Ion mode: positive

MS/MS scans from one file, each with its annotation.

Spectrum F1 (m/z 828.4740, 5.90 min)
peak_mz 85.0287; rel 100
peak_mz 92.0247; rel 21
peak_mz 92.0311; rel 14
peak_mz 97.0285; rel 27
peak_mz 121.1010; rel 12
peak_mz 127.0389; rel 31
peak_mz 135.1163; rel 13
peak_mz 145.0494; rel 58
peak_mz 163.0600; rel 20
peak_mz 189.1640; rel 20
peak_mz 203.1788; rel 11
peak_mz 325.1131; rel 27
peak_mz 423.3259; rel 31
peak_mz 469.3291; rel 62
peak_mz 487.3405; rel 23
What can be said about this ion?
Likely formula C42H66O15 ([M+NH4]+, ion C42H70NO15+).
Peak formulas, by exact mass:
  85.0287 = C4H5O2+
  92.0247 = C6H4O+•
  97.0285 = C5H5O2+
  121.1010 = C9H13+
  127.0389 = C6H7O3+
  135.1163 = C10H15+
  145.0494 = C6H9O4+
  163.0600 = C6H11O5+
  189.1640 = C14H21+
  203.1788 = C15H23+
  325.1131 = C12H21O10+
  423.3259 = C29H43O2+
  487.3405 = C30H47O5+

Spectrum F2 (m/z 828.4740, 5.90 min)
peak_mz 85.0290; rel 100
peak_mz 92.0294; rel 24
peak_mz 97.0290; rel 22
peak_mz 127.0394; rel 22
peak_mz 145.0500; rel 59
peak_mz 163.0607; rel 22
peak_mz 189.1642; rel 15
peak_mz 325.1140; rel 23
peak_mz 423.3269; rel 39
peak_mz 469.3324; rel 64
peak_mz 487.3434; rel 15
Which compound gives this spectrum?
Likely formula C42H66O15 ([M+NH4]+, ion C42H70NO15+).
Peak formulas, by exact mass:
  85.0290 = C4H5O2+
  97.0290 = C5H5O2+
  127.0394 = C6H7O3+
  145.0500 = C6H9O4+
  163.0607 = C6H11O5+
  189.1642 = C14H21+
  325.1140 = C12H21O10+
  423.3269 = C29H43O2+
  469.3324 = C30H45O4+
  487.3434 = C30H47O5+

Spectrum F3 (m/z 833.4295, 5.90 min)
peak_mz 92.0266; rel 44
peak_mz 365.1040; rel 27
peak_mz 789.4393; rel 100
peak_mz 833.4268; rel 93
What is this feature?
The ion is C42H66NaO15+.
Peak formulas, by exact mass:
  92.0266 = C6H4O+•
  789.4393 = C41H66NaO13+ (loss of CO2)
  833.4268 = C42H66NaO15+ (precursor)
Candidates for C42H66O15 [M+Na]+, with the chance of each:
  CC1CCC2(C(=O)O)CCC3(C(=O)O)C(=CCC4C5(C)CCC(OC6OC(CO)C(O)C(O)C6OC6OC(CO)C(O)C(O)C6O)C(C)(C)C5CCC43C)C2C1C 14%
  CC1CCC2(C(=O)O)CC3=CCC4C5(C)CCC(OC6OC(COC7OC(CO)C(O)C(O)C7O)C(O)C(O)C6O)C(C)(C)C5CCC4(C)C3(C(=O)O)CC2C1C 4%
  none of these 82%

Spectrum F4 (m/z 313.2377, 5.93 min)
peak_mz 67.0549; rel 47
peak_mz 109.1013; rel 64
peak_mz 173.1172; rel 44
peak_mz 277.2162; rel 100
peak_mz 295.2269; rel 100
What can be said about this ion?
The ion is C18H33O4+.
Peak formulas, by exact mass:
  67.0549 = C5H7+
  109.1013 = C8H13+
  173.1172 = C9H17O3+
  277.2162 = C18H29O2+ (loss of 2 H2O)
  295.2269 = C18H31O3+ (loss of H2O)

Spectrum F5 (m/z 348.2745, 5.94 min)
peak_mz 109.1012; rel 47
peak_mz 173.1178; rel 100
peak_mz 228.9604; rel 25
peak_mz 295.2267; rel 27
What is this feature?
The ion is C18H38NO5+.
Peak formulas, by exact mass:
  109.1012 = C8H13+
  173.1178 = C9H17O3+
  295.2267 = C18H31O3+ (loss of 2 H2O + NH3)

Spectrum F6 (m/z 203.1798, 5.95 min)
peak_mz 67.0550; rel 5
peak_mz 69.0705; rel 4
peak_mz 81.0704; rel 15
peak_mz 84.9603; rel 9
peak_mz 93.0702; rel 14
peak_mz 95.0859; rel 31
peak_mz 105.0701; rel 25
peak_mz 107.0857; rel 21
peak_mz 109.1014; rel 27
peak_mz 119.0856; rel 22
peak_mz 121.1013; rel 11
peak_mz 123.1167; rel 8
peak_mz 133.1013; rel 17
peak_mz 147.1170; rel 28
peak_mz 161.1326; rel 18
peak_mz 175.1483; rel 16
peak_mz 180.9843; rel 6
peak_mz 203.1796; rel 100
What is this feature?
The ion is C15H23+.
Peak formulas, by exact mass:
  67.0550 = C5H7+
  69.0705 = C5H9+
  81.0704 = C6H9+
  93.0702 = C7H9+
  95.0859 = C7H11+
  105.0701 = C8H9+ (loss of C7H14)
  107.0857 = C8H11+ (loss of C7H12)
  109.1014 = C8H13+ (loss of C7H10)
  119.0856 = C9H11+ (loss of C6H12)
  121.1013 = C9H13+ (loss of C6H10)
  123.1167 = C9H15+ (loss of C6H8)
  133.1013 = C10H13+ (loss of C5H10)
  147.1170 = C11H15+ (loss of C4H8)
  161.1326 = C12H17+ (loss of C3H6)
  175.1483 = C13H19+ (loss of C2H4)
  203.1796 = C15H23+ (precursor)

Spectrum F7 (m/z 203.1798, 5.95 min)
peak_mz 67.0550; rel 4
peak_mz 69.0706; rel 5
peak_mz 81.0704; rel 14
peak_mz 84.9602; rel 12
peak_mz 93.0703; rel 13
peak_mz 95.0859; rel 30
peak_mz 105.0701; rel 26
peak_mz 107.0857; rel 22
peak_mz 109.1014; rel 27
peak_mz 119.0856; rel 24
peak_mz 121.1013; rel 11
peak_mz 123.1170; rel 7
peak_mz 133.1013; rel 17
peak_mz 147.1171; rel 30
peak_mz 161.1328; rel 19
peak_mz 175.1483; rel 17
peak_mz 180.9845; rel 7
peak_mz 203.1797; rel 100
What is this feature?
The ion is C15H23+.
Peak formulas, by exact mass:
  67.0550 = C5H7+
  69.0706 = C5H9+
  81.0704 = C6H9+
  93.0703 = C7H9+
  95.0859 = C7H11+
  105.0701 = C8H9+ (loss of C7H14)
  107.0857 = C8H11+ (loss of C7H12)
  109.1014 = C8H13+ (loss of C7H10)
  119.0856 = C9H11+ (loss of C6H12)
  121.1013 = C9H13+ (loss of C6H10)
  123.1170 = C9H15+ (loss of C6H8)
  133.1013 = C10H13+ (loss of C5H10)
  147.1171 = C11H15+ (loss of C4H8)
  161.1328 = C12H17+ (loss of C3H6)
  175.1483 = C13H19+ (loss of C2H4)
  203.1797 = C15H23+ (precursor)

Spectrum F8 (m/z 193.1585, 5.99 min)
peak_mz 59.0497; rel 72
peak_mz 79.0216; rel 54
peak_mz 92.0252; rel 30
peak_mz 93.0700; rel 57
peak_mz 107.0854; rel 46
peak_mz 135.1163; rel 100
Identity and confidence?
The ion is C13H21O+.
Peak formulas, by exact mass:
  59.0497 = C3H7O+
  93.0700 = C7H9+
  107.0854 = C8H11+ (loss of C5H10O)
  135.1163 = C10H15+ (loss of C3H6O)

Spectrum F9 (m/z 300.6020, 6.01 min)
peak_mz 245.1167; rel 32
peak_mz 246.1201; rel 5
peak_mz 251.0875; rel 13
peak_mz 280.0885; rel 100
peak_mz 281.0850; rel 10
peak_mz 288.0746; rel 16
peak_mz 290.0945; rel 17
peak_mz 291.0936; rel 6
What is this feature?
Unassigned.

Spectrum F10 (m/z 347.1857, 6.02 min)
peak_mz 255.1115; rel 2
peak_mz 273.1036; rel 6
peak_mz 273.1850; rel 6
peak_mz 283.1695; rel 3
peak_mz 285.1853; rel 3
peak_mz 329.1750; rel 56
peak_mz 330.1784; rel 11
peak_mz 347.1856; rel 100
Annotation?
Ion formula probably C20H27O5+.
Peak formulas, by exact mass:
  273.1850 = C18H25O2+ (loss of C2H2O3)
  283.1695 = C19H23O2+ (loss of CH2O2 + H2O)
  285.1853 = C19H25O2+ (loss of CH2O3)
  329.1750 = C20H25O4+ (loss of H2O)
  347.1856 = C20H27O5+ (precursor)

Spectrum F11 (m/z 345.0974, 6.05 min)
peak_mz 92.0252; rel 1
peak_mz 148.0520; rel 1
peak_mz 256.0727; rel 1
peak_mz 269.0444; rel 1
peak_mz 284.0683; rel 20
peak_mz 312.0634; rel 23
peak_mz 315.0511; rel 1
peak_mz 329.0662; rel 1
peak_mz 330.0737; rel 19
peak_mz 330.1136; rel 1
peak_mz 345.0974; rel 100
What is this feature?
Level 2: Eupatorin | C18H16O7 | [M+H]+ | COc1ccc(-c2cc(=O)c3c(O)c(OC)c(OC)cc3o2)cc1O No standard was run, so an isomer is possible.
Peak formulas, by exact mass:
  269.0444 = C15H9O5+ (loss of C3H8O2)
  284.0683 = C16H12O5+•
  312.0634 = C17H12O6+•
  329.0662 = C17H13O7+ (loss of CH4)
  330.0737 = C17H14O7+•
  345.0974 = C18H17O7+ (precursor)

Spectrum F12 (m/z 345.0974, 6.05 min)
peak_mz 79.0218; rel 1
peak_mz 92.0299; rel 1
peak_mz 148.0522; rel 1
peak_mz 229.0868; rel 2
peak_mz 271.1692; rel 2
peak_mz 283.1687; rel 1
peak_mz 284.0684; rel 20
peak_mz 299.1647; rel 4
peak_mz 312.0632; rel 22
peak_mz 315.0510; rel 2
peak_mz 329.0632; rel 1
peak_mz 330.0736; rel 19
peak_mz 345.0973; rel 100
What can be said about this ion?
Tentative: Eupatorin (C18H16O7, [M+H]+), COc1ccc(-c2cc(=O)c3c(O)c(OC)c(OC)cc3o2)cc1O, or a close isomer.
Peak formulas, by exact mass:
  284.0684 = C16H12O5+•
  312.0632 = C17H12O6+•
  330.0736 = C17H14O7+•
  345.0973 = C18H17O7+ (precursor)

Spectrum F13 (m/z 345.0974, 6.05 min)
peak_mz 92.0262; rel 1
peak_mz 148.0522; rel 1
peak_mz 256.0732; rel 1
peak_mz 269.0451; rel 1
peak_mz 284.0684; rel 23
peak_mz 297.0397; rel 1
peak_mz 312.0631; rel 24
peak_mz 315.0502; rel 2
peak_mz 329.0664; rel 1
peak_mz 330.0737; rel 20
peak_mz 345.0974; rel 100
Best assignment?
The ion is C18H17O7+.
Peak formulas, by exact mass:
  269.0451 = C15H9O5+ (loss of C3H8O2)
  284.0684 = C16H12O5+•
  297.0397 = C16H9O6+ (loss of C2H8O)
  312.0631 = C17H12O6+•
  315.0502 = C16H11O7+ (loss of C2H6)
  330.0737 = C17H14O7+•
  345.0974 = C18H17O7+ (precursor)

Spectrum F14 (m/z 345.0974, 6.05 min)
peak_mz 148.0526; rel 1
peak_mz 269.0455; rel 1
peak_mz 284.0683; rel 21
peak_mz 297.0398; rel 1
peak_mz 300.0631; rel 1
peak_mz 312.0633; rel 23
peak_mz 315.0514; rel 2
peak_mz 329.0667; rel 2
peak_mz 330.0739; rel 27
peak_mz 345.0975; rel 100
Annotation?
The ion is C18H17O7+. Class: Flavonoids.
Peak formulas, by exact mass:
  269.0455 = C15H9O5+ (loss of C3H8O2)
  284.0683 = C16H12O5+•
  312.0633 = C17H12O6+•
  330.0739 = C17H14O7+•
  345.0975 = C18H17O7+ (precursor)

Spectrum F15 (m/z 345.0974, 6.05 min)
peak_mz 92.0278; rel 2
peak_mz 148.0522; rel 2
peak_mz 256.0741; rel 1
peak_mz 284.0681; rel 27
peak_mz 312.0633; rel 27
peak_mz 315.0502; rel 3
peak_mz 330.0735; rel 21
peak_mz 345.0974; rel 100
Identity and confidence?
Likely formula C18H16O7 ([M+H]+, ion C18H17O7+).
Peak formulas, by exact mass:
  284.0681 = C16H12O5+•
  312.0633 = C17H12O6+•
  315.0502 = C16H11O7+ (loss of C2H6)
  330.0735 = C17H14O7+•
  345.0974 = C18H17O7+ (precursor)
Candidates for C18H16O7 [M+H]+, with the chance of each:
  Cirsilineol, COc1cc(-c2cc(=O)c3c(O)c(OC)c(OC)cc3o2)ccc1O 43%
  Eupatorin, COc1ccc(-c2cc(=O)c3c(O)c(OC)c(OC)cc3o2)cc1O 21%
  none of these 36%

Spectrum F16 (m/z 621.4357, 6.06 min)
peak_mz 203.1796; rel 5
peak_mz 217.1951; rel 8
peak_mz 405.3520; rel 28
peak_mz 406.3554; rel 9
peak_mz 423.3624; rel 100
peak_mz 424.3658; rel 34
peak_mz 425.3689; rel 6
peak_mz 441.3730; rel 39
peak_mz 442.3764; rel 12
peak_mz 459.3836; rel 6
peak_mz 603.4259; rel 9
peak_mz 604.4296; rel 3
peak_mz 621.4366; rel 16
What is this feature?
Likely formula C36H60O8 ([M+H]+, ion C36H61O8+).
Peak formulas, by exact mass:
  203.1796 = C15H23+
  217.1951 = C16H25+
  423.3624 = C30H47O+
  441.3730 = C30H49O2+
  459.3836 = C30H51O3+
  603.4259 = C36H59O7+ (loss of H2O)
  621.4366 = C36H61O8+ (precursor)

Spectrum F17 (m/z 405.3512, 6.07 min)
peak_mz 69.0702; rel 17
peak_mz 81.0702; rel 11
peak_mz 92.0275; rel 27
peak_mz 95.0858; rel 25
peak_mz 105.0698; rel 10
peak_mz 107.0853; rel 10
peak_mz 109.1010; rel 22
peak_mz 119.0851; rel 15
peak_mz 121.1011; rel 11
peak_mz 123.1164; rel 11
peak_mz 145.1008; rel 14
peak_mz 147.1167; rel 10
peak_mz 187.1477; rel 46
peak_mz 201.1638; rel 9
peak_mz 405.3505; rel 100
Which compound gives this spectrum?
The ion is C30H45+. Co-elutes with F16, which gives this ion as a fragment: possibly formed in the source.
Peak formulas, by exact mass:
  69.0702 = C5H9+
  81.0702 = C6H9+
  95.0858 = C7H11+
  105.0698 = C8H9+
  107.0853 = C8H11+
  109.1010 = C8H13+
  119.0851 = C9H11+
  121.1011 = C9H13+
  123.1164 = C9H15+
  145.1008 = C11H13+
  147.1167 = C11H15+
  187.1477 = C14H19+
  201.1638 = C15H21+
  405.3505 = C30H45+ (precursor)

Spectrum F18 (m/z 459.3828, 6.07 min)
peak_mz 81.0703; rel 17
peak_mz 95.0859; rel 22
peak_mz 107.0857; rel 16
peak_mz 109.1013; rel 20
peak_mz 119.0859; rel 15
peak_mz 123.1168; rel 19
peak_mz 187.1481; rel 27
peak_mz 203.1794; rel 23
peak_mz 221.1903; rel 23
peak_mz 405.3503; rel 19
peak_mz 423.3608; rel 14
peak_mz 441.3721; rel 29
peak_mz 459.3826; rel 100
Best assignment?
The ion is C30H51O3+.
Peak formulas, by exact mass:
  81.0703 = C6H9+
  95.0859 = C7H11+
  107.0857 = C8H11+
  109.1013 = C8H13+
  119.0859 = C9H11+
  123.1168 = C9H15+
  187.1481 = C14H19+
  203.1794 = C15H23+
  221.1903 = C15H25O+
  405.3503 = C30H45+ (loss of 3 H2O)
  423.3608 = C30H47O+ (loss of 2 H2O)
  441.3721 = C30H49O2+ (loss of H2O)
  459.3826 = C30H51O3+ (precursor)

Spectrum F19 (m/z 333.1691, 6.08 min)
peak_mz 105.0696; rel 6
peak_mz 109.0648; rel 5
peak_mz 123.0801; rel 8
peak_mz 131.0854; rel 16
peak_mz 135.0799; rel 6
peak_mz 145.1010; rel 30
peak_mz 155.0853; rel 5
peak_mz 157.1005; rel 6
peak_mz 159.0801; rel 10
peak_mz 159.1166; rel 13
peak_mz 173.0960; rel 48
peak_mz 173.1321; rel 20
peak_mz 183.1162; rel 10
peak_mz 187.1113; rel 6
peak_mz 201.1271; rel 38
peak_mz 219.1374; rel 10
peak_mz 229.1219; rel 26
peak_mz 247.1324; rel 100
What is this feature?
C19H24O5, [M+H]+: Arnicolide D or an isomer (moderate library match). C=C(C)C(=O)OC1C2C(CC(C)C3C=CC(=O)C31C)OC(=O)C2C.
Peak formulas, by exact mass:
  105.0696 = C8H9+
  123.0801 = C8H11O+
  131.0854 = C10H11+
  145.1010 = C11H13+
  155.0853 = C12H11+
  159.0801 = C11H11O+
  159.1166 = C12H15+
  173.0960 = C12H13O+
  173.1321 = C13H17+
  183.1162 = C14H15+
  187.1113 = C13H15O+
  201.1271 = C14H17O+
  219.1374 = C14H19O2+
  229.1219 = C15H17O2+
  247.1324 = C15H19O3+ (loss of C4H6O2)

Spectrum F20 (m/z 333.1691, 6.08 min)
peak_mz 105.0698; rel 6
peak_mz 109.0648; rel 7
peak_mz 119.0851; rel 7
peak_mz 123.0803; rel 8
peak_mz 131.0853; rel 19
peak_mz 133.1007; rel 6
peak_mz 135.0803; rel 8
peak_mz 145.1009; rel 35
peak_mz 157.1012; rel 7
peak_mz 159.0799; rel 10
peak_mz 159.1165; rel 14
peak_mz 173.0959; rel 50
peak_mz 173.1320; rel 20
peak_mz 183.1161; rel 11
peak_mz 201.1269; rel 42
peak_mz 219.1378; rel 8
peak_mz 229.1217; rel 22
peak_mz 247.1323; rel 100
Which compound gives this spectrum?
Tentative: Arnicolide D (C19H24O5, [M+H]+), C=C(C)C(=O)OC1C2C(CC(C)C3C=CC(=O)C31C)OC(=O)C2C, or a close isomer.
Peak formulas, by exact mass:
  105.0698 = C8H9+
  119.0851 = C9H11+
  123.0803 = C8H11O+
  131.0853 = C10H11+
  145.1009 = C11H13+
  159.0799 = C11H11O+
  159.1165 = C12H15+
  173.0959 = C12H13O+
  173.1320 = C13H17+
  183.1161 = C14H15+
  201.1269 = C14H17O+
  219.1378 = C14H19O2+
  229.1217 = C15H17O2+
  247.1323 = C15H19O3+ (loss of C4H6O2)

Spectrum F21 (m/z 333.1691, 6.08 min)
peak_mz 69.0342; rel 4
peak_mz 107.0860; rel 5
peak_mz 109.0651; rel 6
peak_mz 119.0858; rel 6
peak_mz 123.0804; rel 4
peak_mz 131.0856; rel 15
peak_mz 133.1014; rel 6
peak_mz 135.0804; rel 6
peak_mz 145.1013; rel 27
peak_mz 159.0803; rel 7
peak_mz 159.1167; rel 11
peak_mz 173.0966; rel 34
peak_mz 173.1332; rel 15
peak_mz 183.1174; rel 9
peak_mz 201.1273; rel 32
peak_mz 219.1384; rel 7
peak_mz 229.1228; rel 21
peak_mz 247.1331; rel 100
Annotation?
Tentative: Arnicolide D (C19H24O5, [M+H]+), C=C(C)C(=O)OC1C2C(CC(C)C3C=CC(=O)C31C)OC(=O)C2C, or a close isomer.
Peak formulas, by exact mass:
  107.0860 = C8H11+
  119.0858 = C9H11+
  123.0804 = C8H11O+
  131.0856 = C10H11+
  145.1013 = C11H13+
  159.0803 = C11H11O+
  159.1167 = C12H15+
  173.0966 = C12H13O+
  173.1332 = C13H17+
  183.1174 = C14H15+
  201.1273 = C14H17O+
  219.1384 = C14H19O2+
  229.1228 = C15H17O2+
  247.1331 = C15H19O3+ (loss of C4H6O2)

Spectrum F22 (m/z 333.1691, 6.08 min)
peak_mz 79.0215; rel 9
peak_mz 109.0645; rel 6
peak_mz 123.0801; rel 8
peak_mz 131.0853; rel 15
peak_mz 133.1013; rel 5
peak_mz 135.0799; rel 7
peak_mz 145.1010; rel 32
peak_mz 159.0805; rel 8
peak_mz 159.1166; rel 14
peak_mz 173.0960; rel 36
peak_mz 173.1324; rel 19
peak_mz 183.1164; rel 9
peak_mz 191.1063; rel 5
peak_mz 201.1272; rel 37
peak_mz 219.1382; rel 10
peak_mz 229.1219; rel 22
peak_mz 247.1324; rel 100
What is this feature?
Formula C19H24O5, ion [M+H]+. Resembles Arnicolide D (C=C(C)C(=O)OC1C2C(CC(C)C3C=CC(=O)C31C)OC(=O)C2C) but not peak for peak; possibly an isomer.
Peak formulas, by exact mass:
  123.0801 = C8H11O+
  131.0853 = C10H11+
  145.1010 = C11H13+
  159.0805 = C11H11O+
  159.1166 = C12H15+
  173.0960 = C12H13O+
  173.1324 = C13H17+
  183.1164 = C14H15+
  201.1272 = C14H17O+
  219.1382 = C14H19O2+
  229.1219 = C15H17O2+
  247.1324 = C15H19O3+ (loss of C4H6O2)

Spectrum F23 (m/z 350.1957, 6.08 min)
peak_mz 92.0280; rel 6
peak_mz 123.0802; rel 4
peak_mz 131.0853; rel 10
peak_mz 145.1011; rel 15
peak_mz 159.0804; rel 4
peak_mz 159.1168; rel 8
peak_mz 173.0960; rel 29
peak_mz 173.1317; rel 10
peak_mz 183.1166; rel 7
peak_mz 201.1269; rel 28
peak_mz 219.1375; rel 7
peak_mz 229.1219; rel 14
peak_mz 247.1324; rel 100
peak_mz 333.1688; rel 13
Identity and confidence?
The ion is C19H28NO5+.
Peak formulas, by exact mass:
  131.0853 = C10H11+
  145.1011 = C11H13+
  159.0804 = C11H11O+
  159.1168 = C12H15+
  173.0960 = C12H13O+
  173.1317 = C13H17+
  183.1166 = C14H15+
  201.1269 = C14H17O+
  219.1375 = C14H19O2+
  229.1219 = C15H17O2+
  247.1324 = C15H19O3+
  333.1688 = C19H25O5+ (loss of NH3)

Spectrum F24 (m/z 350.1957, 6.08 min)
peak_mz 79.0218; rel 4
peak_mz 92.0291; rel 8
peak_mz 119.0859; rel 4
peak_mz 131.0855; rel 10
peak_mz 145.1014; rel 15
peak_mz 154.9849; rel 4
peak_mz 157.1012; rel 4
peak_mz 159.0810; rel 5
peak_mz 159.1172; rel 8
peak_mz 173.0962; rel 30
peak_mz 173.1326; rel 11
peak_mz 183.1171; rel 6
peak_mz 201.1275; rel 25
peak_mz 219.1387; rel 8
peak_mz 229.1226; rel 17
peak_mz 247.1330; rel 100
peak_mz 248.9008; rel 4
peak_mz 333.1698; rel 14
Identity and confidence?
The ion is C19H28NO5+.
Peak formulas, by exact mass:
  131.0855 = C10H11+
  145.1014 = C11H13+
  157.1012 = C12H13+
  159.0810 = C11H11O+
  159.1172 = C12H15+
  173.0962 = C12H13O+
  173.1326 = C13H17+
  183.1171 = C14H15+
  201.1275 = C14H17O+
  219.1387 = C14H19O2+
  229.1226 = C15H17O2+
  247.1330 = C15H19O3+
  333.1698 = C19H25O5+ (loss of NH3)

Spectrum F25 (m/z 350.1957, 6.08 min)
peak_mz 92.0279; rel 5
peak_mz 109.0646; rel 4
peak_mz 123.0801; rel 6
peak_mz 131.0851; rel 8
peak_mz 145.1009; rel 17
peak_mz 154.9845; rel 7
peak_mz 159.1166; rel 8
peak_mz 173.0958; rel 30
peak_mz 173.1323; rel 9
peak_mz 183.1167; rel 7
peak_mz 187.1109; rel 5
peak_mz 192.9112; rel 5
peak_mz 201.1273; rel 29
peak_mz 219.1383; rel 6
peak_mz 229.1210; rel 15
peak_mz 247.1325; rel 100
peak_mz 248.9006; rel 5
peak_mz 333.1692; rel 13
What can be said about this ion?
The ion is C19H28NO5+. Class: Prenol lipids.
Peak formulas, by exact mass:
  109.0646 = C7H9O+
  123.0801 = C8H11O+
  131.0851 = C10H11+
  145.1009 = C11H13+
  159.1166 = C12H15+
  173.0958 = C12H13O+
  173.1323 = C13H17+
  183.1167 = C14H15+
  187.1109 = C13H15O+
  201.1273 = C14H17O+
  219.1383 = C14H19O2+
  247.1325 = C15H19O3+
  333.1692 = C19H25O5+ (loss of NH3)

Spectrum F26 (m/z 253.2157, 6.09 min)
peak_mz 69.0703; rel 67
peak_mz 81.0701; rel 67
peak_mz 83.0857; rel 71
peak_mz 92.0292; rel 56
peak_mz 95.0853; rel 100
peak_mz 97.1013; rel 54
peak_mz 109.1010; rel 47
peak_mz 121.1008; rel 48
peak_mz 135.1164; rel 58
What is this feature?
The ion is C16H29O2+.
Peak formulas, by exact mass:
  69.0703 = C5H9+
  81.0701 = C6H9+
  83.0857 = C6H11+
  95.0853 = C7H11+
  97.1013 = C7H13+
  109.1010 = C8H13+
  121.1008 = C9H13+
  135.1164 = C10H15+

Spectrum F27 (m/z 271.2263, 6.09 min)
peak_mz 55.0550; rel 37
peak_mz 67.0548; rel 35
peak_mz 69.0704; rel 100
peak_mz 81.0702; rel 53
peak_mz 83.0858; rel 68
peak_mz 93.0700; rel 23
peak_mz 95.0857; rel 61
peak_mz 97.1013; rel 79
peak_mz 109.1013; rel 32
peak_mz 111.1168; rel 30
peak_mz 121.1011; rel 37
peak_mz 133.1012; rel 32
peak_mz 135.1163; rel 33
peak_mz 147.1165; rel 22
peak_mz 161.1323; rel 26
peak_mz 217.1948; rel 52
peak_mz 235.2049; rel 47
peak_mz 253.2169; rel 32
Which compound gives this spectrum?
The ion is C16H31O3+.
Peak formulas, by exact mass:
  55.0550 = C4H7+
  67.0548 = C5H7+
  69.0704 = C5H9+
  81.0702 = C6H9+
  83.0858 = C6H11+
  93.0700 = C7H9+
  95.0857 = C7H11+
  97.1013 = C7H13+
  109.1013 = C8H13+
  111.1168 = C8H15+
  121.1011 = C9H13+
  133.1012 = C10H13+
  135.1163 = C10H15+
  147.1165 = C11H15+
  217.1948 = C16H25+ (loss of 3 H2O)
  235.2049 = C16H27O+ (loss of 2 H2O)
  253.2169 = C16H29O2+ (loss of H2O)

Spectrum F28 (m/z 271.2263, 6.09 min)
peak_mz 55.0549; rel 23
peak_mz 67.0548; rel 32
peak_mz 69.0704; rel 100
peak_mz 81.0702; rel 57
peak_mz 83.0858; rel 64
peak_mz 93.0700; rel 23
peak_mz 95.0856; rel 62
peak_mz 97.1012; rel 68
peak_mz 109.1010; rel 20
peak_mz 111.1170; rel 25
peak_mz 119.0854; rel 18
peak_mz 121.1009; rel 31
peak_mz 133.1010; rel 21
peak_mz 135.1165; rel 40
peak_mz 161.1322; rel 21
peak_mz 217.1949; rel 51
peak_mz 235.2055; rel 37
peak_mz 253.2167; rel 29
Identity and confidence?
The ion is C16H31O3+. Class: Fatty Acyls.
Peak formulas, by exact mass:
  55.0549 = C4H7+
  67.0548 = C5H7+
  69.0704 = C5H9+
  81.0702 = C6H9+
  83.0858 = C6H11+
  93.0700 = C7H9+
  95.0856 = C7H11+
  97.1012 = C7H13+
  109.1010 = C8H13+
  111.1170 = C8H15+
  119.0854 = C9H11+
  121.1009 = C9H13+
  133.1010 = C10H13+
  135.1165 = C10H15+
  217.1949 = C16H25+ (loss of 3 H2O)
  235.2055 = C16H27O+ (loss of 2 H2O)
  253.2167 = C16H29O2+ (loss of H2O)

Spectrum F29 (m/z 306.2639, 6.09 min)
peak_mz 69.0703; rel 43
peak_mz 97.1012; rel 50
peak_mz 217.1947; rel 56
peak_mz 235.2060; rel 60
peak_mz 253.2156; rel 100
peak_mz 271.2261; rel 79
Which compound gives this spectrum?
The ion is C16H36NO4+. Class: Fatty Acyls.
Peak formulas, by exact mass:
  69.0703 = C5H9+
  97.1012 = C7H13+
  217.1947 = C16H25+ (loss of H11NO4)
  235.2060 = C16H27O+ (loss of H9NO3)
  253.2156 = C16H29O2+ (loss of 2 H2O + NH3)
  271.2261 = C16H31O3+ (loss of H2O + NH3)
